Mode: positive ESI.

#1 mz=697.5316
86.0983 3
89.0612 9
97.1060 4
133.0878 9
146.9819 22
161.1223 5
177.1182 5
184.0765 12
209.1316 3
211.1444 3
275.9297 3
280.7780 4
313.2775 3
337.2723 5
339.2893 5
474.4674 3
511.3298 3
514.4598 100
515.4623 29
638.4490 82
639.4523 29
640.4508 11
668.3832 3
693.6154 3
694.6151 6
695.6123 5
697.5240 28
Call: Ion C37H75N2NaO6P+, likely [M+Na]+ of C37H75N2O6P; structure open. Eluted at 9.1 min.
Peaks: 697.5240 C37H75N2NaO6P+ (precursor) | 638.4490 C34H66NNaO6P+ | 184.0765 C12H10NO+ | 146.9819 C2H5NaO4P+

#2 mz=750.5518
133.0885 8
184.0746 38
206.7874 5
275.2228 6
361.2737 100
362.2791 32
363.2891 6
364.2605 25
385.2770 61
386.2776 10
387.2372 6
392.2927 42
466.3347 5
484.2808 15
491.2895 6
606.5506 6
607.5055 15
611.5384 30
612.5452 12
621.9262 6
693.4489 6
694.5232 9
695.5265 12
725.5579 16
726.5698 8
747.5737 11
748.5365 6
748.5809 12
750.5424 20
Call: Ion C43H77NO7P+, likely [M+H]+ of C43H76NO7P; structure open. Class: Glycerophospholipids. Eluted at 7.8 min.
Peaks: 695.5265 C40H74NO6P+• | 611.5384 C41H71O3+ | 491.2895 C28H44O5P+ | 484.2808 C25H43NO6P+ | 385.2770 C28H35N+• | 364.2605 C18H39NO4P+ | 363.2891 C23H39O3+ | 361.2737 C23H37O3+ | 275.2228 C15H31O4+ | 184.0746 C12H10NO+

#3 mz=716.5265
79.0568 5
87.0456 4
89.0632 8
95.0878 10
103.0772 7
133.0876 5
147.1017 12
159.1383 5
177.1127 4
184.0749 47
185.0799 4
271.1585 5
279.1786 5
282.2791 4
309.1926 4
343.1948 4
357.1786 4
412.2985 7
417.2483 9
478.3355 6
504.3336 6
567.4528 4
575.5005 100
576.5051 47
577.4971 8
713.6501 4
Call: Composition C39H75NO8P+; not identified further. Eluted at 8.5 min.
Peaks: 577.4971 C33H70O5P+ | 575.5005 C37H67O4+ | 412.2985 C23H43NO3P+ | 282.2791 C18H36NO+ | 184.0749 C12H10NO+ | 159.1383 C9H19O2+ | 147.1017 C7H15O3+

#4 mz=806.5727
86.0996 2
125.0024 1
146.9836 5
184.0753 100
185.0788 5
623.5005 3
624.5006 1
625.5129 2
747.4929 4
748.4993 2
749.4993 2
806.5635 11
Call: Ion C46H81NO8P+, likely [M+H]+ of C46H80NO8P; structure open. Eluted at 8.1 min.
Peaks: 806.5635 C46H81NO8P+ (precursor) | 184.0753 C12H10NO+ | 146.9836 C4H4O4P+

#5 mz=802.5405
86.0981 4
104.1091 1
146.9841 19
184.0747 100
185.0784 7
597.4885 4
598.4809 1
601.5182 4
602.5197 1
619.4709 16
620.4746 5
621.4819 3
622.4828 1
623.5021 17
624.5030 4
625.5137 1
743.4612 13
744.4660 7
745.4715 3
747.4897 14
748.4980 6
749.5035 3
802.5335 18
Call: Composition C44H78NNaO8P+; not identified further. Eluted at 8.4 min.
Peaks: 802.5335 C44H78NNaO8P+ (precursor) | 747.4897 C41H73NaO8P+ | 743.4612 C41H69NaO8P+ | 184.0747 C12H10NO+ | 146.9841 C4H4O4P+

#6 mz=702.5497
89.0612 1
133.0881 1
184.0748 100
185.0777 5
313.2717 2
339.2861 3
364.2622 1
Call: No annotation. Eluted at 8.8 min.

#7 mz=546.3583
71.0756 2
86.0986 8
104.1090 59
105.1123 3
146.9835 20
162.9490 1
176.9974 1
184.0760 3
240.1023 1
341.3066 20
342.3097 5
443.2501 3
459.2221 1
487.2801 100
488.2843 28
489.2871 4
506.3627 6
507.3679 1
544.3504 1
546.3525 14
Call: [M+Na]+ of LPC 18:0, C26H54NO7P; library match, given at the level the spectrum supports. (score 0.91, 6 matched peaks). Eluted at 7.1 min.
Peaks: 487.2801 C23H45NaO7P+ | 146.9835 C4H4O4P+

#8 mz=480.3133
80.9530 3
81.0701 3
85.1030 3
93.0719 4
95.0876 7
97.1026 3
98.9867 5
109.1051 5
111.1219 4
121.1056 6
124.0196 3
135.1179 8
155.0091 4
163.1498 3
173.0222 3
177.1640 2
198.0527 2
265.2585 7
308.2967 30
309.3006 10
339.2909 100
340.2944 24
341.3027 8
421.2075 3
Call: Fragments are those of a lysophosphatidylethanolamine. Mass fits LPE 18:1, C23H46NO7P, as [M+H]+. Eluted at 6.6 min.
Peaks: 339.2909 C21H39O3+

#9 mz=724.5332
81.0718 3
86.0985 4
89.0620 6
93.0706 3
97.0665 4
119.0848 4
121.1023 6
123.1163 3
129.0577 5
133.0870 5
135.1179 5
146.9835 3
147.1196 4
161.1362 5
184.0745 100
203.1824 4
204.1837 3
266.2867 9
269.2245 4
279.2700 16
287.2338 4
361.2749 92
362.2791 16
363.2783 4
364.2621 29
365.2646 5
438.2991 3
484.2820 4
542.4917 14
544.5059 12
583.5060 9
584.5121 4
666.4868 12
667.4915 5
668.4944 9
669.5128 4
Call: Composition C41H75NO7P+; not identified further. Class: Glycerophospholipids. Eluted at 8.7 min.
Peaks: 666.4868 C38H69NO6P+ | 583.5060 C39H67O3+ | 542.4917 C36H64NO2+ | 361.2749 C23H37O3+ | 184.0745 C12H10NO+ | 119.0848 C9H11+

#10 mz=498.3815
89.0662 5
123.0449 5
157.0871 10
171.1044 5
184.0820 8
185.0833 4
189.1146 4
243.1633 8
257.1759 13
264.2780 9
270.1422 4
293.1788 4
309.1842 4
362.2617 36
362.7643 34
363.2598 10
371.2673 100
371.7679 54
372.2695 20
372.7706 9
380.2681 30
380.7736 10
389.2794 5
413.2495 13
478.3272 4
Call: No confident match or formula. Eluted at 7.9 min.

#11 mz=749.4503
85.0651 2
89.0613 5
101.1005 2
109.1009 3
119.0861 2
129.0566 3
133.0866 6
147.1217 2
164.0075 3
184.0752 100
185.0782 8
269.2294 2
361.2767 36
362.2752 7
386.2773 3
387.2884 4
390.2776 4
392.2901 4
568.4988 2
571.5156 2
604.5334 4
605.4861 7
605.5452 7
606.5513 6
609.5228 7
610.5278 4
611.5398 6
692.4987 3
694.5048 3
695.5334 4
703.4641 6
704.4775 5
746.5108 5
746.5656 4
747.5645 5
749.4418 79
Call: Unassigned. Eluted at 8.8 min.

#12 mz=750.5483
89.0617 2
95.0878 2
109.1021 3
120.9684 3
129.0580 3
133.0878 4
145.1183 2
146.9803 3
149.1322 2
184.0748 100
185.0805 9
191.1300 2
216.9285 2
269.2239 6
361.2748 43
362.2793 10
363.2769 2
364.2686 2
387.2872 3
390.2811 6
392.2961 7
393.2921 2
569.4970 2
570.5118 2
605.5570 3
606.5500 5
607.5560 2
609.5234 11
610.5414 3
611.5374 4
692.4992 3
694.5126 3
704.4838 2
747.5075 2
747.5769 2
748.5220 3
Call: Composition C43H77NO7P+; not identified further. Eluted at 8.8 min.
Peaks: 611.5374 C41H71O3+ | 609.5234 C41H69O3+ | 392.2961 C27H38NO+ | 361.2748 C23H37O3+ | 184.0748 C12H10NO+

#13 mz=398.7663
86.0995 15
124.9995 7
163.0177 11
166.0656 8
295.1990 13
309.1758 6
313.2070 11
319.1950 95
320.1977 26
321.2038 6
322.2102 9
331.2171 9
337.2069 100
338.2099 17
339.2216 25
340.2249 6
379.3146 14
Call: Unknown. Eluted at 6.6 min.

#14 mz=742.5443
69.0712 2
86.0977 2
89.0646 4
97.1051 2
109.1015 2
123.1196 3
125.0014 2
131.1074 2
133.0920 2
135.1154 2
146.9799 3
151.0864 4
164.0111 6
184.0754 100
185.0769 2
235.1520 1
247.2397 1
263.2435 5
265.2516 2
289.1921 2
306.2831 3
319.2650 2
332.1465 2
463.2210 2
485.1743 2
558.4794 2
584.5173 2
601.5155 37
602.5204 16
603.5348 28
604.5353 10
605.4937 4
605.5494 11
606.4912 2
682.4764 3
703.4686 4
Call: Ion C41H77NO8P+, likely [M+H]+ of C41H76NO8P; structure open. Eluted at 8.8 min.
Peaks: 605.5494 C39H73O4+ | 603.5348 C39H71O4+ | 601.5155 C39H69O4+ | 184.0754 C12H10NO+ | 164.0111 C4H7NO4P+

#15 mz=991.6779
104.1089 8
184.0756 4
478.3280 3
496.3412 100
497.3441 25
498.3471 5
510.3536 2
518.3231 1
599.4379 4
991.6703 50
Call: Composition C48H101N2O14P2+; not identified further. Class: Glycerophospholipids. Eluted at 6.5 min.

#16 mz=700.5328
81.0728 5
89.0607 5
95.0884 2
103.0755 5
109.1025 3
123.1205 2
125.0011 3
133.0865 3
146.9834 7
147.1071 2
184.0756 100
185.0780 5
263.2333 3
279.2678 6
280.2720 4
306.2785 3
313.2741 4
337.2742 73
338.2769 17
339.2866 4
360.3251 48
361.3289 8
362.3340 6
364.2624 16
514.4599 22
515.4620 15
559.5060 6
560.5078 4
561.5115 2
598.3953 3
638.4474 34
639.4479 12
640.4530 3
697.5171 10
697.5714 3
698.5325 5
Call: Composition C39H75NO7P+; not identified further. Class: Glycerophospholipids. Eluted at 9.3 min.
Peaks: 559.5060 C37H67O3+ | 515.4620 C38H59+ | 514.4599 C34H60NO2+ | 360.3251 C24H42NO+ | 337.2742 C21H37O3+ | 279.2678 C19H35O+ | 184.0756 C12H10NO+ | 146.9834 C4H4O4P+ | 103.0755 C5H11O2+

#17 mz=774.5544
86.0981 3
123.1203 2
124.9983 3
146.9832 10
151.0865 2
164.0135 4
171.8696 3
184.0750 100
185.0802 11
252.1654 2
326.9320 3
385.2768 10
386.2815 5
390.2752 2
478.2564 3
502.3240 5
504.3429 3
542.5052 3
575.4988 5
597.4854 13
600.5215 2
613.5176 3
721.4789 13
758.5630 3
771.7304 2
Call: Composition C45H77NO7P+; not identified further. Eluted at 7.9 min.
Peaks: 385.2768 C28H35N+• | 184.0750 C12H10NO+ | 146.9832 C4H4O4P+

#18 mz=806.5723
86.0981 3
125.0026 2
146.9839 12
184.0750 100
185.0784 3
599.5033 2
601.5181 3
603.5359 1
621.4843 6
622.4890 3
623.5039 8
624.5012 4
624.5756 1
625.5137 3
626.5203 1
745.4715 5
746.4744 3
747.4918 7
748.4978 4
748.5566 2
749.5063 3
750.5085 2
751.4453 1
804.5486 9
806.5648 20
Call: Ion C46H81NO8P+, likely [M+H]+ of C46H80NO8P; structure open. Eluted at 8.7 min.
Peaks: 806.5648 C46H81NO8P+ (precursor) | 747.4918 C43H72O8P+ | 184.0750 C12H10NO+ | 146.9839 C4H4O4P+

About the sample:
Species: Homo sapiens
MS platform: maXis
Preparation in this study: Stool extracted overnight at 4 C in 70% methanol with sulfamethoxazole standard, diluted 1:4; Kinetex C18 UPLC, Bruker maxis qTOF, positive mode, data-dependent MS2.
Clinical group: inflammatory bowel disease
Material: blood serum
Dataset: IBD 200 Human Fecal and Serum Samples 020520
